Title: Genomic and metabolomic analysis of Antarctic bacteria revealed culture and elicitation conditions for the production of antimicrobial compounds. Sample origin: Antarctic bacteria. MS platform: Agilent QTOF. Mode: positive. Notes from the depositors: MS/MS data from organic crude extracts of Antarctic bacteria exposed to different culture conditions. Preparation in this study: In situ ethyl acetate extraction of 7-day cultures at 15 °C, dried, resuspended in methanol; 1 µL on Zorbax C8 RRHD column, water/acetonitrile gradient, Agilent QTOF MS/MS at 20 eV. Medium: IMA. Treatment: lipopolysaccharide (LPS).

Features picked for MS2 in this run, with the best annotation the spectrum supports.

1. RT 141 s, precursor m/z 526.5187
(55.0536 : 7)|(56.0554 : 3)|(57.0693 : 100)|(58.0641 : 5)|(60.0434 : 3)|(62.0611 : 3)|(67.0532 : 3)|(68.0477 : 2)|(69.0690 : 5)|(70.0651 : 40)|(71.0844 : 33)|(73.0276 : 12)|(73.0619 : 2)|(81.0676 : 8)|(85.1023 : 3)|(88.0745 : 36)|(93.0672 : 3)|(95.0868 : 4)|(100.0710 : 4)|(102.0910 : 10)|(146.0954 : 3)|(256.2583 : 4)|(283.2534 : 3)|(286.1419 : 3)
Composition C33H68NO3+; not identified further.
Fragment ions: 55.0536 = C4H7+; 57.0693 = C4H9+; 69.0690 = C5H9+; 71.0844 = C5H11+; 73.0276 = C3H5O2+

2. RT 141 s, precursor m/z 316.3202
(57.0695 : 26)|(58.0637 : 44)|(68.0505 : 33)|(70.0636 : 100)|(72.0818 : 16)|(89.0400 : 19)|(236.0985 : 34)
Composition C19H42NO2+; not identified further.
Fragment ions: 57.0695 = C4H9+; 58.0637 = C3H8N+; 68.0505 = C4H6N+; 70.0636 = C4H8N+; 72.0818 = C4H10N+

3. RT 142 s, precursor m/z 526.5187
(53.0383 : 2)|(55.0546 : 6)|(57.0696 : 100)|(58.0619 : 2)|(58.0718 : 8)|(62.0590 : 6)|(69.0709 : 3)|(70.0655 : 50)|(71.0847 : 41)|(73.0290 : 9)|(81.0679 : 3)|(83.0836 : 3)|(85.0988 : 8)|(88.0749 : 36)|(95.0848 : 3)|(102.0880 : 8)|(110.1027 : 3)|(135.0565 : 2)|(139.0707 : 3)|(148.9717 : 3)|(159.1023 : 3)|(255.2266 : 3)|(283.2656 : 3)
Composition C33H68NO3+; not identified further.
Fragment ions: 55.0546 = C4H7+; 57.0696 = C4H9+; 71.0847 = C5H11+; 73.0290 = C3H5O2+

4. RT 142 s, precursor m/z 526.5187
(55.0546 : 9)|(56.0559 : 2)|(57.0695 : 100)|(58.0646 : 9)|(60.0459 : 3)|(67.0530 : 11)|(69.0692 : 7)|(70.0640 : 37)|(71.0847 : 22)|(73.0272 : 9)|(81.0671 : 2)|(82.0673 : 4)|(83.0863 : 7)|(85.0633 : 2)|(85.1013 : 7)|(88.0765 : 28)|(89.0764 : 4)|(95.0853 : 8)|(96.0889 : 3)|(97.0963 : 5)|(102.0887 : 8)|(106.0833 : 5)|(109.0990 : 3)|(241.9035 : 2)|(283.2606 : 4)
Composition C33H68NO3+; not identified further.
Fragment ions: 55.0546 = C4H7+; 57.0695 = C4H9+; 67.0530 = C5H7+; 69.0692 = C5H9+; 71.0847 = C5H11+; 73.0272 = C3H5O2+; 83.0863 = C6H11+; 85.1013 = C6H13+; 95.0853 = C7H11+; 283.2606 = C18H35O2+

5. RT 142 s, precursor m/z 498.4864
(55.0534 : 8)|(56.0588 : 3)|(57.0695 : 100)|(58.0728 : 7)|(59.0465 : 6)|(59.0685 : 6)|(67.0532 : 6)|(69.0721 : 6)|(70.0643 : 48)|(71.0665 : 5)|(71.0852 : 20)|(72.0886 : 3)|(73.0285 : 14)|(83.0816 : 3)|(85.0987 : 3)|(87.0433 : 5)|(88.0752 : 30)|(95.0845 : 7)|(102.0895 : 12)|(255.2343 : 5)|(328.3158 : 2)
Composition C31H64NO3+; not identified further.
Fragment ions: 55.0534 = C4H7+; 57.0695 = C4H9+; 67.0532 = C5H7+; 71.0852 = C5H11+; 73.0285 = C3H5O2+; 87.0433 = C4H7O2+; 95.0845 = C7H11+

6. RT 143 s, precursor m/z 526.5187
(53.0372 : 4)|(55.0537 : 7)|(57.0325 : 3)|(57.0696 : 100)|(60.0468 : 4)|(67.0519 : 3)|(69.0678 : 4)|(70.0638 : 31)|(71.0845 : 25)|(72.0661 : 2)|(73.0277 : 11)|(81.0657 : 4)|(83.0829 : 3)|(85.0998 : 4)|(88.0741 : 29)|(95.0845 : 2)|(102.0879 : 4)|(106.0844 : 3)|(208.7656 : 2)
Composition C33H68NO3+; not identified further.
Fragment ions: 53.0372 = C4H5+; 55.0537 = C4H7+; 57.0696 = C4H9+; 71.0845 = C5H11+; 73.0277 = C3H5O2+

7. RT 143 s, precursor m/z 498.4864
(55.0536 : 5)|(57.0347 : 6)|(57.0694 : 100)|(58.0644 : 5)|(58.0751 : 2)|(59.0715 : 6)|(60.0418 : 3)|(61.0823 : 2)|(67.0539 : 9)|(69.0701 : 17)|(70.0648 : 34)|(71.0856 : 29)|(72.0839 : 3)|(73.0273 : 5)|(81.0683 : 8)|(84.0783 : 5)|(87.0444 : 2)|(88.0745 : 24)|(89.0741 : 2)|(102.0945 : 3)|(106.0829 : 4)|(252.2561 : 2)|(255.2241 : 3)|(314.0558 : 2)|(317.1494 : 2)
Composition C31H64NO3+; not identified further.
Fragment ions: 55.0536 = C4H7+; 57.0347 = C3H5O+; 57.0694 = C4H9+; 67.0539 = C5H7+; 69.0701 = C5H9+; 71.0856 = C5H11+; 73.0273 = C3H5O2+; 81.0683 = C6H9+

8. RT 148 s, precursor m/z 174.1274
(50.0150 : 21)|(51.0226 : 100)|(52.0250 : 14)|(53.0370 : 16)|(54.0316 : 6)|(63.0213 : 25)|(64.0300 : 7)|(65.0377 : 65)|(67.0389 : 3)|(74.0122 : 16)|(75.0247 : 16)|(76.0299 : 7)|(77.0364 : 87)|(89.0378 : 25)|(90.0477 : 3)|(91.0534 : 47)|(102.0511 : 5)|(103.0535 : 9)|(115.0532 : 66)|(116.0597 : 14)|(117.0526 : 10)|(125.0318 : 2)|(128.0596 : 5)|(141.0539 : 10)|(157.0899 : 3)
Composition C12H16N+; not identified further.
Fragment ions: 51.0226 = C4H3+ loss of C8H13N; 53.0370 = C4H5+ loss of C8H11N; 63.0213 = C5H3+ loss of C7H13N; 65.0377 = C5H5+ loss of C7H11N; 89.0378 = C7H5+ loss of C5H11N; 91.0534 = C7H7+ loss of C5H9N; 103.0535 = C8H7+ loss of C4H9N; 115.0532 = C9H7+ loss of C3H9N

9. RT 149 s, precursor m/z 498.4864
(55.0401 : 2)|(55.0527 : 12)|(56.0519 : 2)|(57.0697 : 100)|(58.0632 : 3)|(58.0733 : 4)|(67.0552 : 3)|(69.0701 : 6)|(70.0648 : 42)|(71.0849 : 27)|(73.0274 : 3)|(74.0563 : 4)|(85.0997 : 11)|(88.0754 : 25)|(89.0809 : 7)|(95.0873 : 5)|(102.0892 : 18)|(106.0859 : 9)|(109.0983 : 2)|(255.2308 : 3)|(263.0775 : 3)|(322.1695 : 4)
Composition C31H64NO3+; not identified further.
Fragment ions: 55.0527 = C4H7+; 57.0697 = C4H9+; 69.0701 = C5H9+; 71.0849 = C5H11+; 85.0997 = C6H13+

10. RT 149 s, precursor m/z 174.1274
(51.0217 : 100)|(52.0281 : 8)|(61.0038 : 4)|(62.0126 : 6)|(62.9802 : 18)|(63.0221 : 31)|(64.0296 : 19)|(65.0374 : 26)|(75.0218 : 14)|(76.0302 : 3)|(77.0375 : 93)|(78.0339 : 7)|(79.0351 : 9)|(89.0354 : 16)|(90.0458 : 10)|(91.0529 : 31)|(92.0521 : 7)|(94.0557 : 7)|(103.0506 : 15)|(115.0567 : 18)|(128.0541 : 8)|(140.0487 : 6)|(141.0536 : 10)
Composition C12H16N+; not identified further.
Fragment ions: 51.0217 = C4H3+ loss of C8H13N; 63.0221 = C5H3+ loss of C7H13N; 65.0374 = C5H5+ loss of C7H11N; 77.0375 = C6H5+ loss of C6H11N; 78.0339 = C5H4N+ loss of C7H12; 91.0529 = C7H7+ loss of C5H9N

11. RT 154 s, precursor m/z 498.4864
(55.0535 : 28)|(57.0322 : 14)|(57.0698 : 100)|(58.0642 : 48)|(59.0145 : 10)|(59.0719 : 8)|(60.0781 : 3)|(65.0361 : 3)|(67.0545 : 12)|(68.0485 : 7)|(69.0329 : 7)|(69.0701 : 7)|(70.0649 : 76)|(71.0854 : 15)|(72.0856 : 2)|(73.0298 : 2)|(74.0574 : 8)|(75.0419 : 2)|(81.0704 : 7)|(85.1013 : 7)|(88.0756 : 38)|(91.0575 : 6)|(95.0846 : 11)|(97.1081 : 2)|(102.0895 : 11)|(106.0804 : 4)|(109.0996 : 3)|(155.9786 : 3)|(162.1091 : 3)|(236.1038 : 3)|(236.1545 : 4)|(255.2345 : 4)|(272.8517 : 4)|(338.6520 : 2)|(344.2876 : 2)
Composition C31H64NO3+; not identified further.
Fragment ions: 55.0535 = C4H7+; 57.0322 = C3H5O+; 57.0698 = C4H9+; 67.0545 = C5H7+; 69.0329 = C4H5O+; 69.0701 = C5H9+; 71.0854 = C5H11+; 81.0704 = C6H9+; 85.1013 = C6H13+; 95.0846 = C7H11+

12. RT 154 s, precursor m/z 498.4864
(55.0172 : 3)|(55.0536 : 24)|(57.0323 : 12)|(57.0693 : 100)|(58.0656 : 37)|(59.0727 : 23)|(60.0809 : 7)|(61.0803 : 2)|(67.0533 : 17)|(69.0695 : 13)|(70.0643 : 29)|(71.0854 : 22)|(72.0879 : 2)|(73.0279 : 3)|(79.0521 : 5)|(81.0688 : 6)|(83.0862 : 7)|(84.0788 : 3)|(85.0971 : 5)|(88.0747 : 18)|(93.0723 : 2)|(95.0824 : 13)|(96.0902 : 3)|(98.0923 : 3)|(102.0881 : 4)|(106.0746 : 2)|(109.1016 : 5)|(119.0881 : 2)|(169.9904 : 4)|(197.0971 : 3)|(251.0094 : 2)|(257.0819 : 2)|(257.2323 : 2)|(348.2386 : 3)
Composition C31H64NO3+; not identified further.
Fragment ions: 55.0536 = C4H7+; 57.0323 = C3H5O+; 57.0693 = C4H9+; 67.0533 = C5H7+; 69.0695 = C5H9+; 71.0854 = C5H11+; 81.0688 = C6H9+; 83.0862 = C6H11+; 109.1016 = C8H13+

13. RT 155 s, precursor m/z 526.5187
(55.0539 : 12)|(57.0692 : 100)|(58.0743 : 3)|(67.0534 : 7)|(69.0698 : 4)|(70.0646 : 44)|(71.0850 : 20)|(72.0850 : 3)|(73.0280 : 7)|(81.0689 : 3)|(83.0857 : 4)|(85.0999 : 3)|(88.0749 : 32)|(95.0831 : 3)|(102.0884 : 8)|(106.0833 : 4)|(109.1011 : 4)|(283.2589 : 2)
Composition C33H68NO3+; not identified further.
Fragment ions: 55.0539 = C4H7+; 57.0692 = C4H9+; 67.0534 = C5H7+; 69.0698 = C5H9+; 71.0850 = C5H11+; 73.0280 = C3H5O2+; 83.0857 = C6H11+; 109.1011 = C8H13+

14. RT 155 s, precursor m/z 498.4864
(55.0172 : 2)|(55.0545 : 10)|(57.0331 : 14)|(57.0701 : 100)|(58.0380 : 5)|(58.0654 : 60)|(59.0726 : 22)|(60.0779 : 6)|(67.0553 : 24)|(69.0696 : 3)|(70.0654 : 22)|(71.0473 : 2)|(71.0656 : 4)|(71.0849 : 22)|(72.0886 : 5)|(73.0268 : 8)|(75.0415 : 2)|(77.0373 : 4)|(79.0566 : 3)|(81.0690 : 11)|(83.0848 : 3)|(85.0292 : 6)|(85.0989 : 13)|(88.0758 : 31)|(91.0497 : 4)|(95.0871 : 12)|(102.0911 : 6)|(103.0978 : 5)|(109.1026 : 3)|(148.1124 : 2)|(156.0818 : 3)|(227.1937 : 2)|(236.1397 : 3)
Composition C31H64NO3+; not identified further.
Fragment ions: 55.0545 = C4H7+; 57.0331 = C3H5O+; 57.0701 = C4H9+; 67.0553 = C5H7+; 71.0849 = C5H11+; 73.0268 = C3H5O2+; 81.0690 = C6H9+; 85.0292 = C4H5O2+

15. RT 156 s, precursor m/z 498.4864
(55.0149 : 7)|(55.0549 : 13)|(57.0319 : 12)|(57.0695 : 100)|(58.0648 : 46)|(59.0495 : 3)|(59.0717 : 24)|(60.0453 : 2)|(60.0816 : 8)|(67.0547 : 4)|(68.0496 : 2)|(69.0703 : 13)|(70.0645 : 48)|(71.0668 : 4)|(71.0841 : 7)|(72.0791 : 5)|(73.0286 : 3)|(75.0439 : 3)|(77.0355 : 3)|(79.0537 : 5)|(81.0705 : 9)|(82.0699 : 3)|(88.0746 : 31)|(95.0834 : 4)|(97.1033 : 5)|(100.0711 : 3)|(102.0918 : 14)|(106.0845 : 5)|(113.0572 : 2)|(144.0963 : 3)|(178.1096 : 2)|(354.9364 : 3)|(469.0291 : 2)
Composition C31H64NO3+; not identified further.
Fragment ions: 55.0549 = C4H7+; 57.0319 = C3H5O+; 57.0695 = C4H9+; 67.0547 = C5H7+; 69.0703 = C5H9+; 71.0841 = C5H11+; 79.0537 = C6H7+; 81.0705 = C6H9+

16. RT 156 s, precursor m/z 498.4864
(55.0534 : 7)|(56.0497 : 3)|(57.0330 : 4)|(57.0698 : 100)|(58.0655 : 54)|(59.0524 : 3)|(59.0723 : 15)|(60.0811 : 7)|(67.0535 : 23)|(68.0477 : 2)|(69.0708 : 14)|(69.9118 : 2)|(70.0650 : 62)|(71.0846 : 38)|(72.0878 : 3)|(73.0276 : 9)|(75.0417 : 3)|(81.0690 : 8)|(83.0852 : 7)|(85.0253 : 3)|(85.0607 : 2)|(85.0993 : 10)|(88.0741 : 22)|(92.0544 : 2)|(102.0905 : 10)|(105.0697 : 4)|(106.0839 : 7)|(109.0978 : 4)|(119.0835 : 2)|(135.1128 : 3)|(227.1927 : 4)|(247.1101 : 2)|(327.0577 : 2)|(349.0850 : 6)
Composition C31H64NO3+; not identified further.
Fragment ions: 55.0534 = C4H7+; 57.0330 = C3H5O+; 57.0698 = C4H9+; 67.0535 = C5H7+; 69.0708 = C5H9+; 71.0846 = C5H11+; 73.0276 = C3H5O2+; 81.0690 = C6H9+; 83.0852 = C6H11+; 85.0993 = C6H13+

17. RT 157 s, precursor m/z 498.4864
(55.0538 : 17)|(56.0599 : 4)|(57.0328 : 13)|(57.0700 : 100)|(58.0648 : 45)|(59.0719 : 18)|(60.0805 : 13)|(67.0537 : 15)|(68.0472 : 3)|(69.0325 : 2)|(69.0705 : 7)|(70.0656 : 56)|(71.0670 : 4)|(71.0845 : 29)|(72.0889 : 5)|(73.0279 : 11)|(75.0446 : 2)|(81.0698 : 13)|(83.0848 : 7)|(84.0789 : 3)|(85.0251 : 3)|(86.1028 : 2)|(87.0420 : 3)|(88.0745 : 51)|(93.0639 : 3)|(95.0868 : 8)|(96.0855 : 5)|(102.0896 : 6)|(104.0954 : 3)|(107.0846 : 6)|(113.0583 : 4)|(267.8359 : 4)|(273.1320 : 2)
Composition C31H64NO3+; not identified further.
Fragment ions: 55.0538 = C4H7+; 57.0328 = C3H5O+; 57.0700 = C4H9+; 67.0537 = C5H7+; 69.0705 = C5H9+; 71.0845 = C5H11+; 73.0279 = C3H5O2+; 81.0698 = C6H9+; 83.0848 = C6H11+; 95.0868 = C7H11+; 107.0846 = C8H11+; 113.0583 = C6H9O2+

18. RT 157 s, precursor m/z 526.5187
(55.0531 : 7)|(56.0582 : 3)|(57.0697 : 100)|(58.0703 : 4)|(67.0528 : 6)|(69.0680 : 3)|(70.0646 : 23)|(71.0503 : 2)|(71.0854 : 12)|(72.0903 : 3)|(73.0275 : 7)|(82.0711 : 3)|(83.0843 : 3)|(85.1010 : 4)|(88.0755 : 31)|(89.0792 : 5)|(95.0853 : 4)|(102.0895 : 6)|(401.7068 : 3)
Composition C33H68NO3+; not identified further.
Fragment ions: 55.0531 = C4H7+; 57.0697 = C4H9+; 67.0528 = C5H7+; 71.0854 = C5H11+; 73.0275 = C3H5O2+; 95.0853 = C7H11+
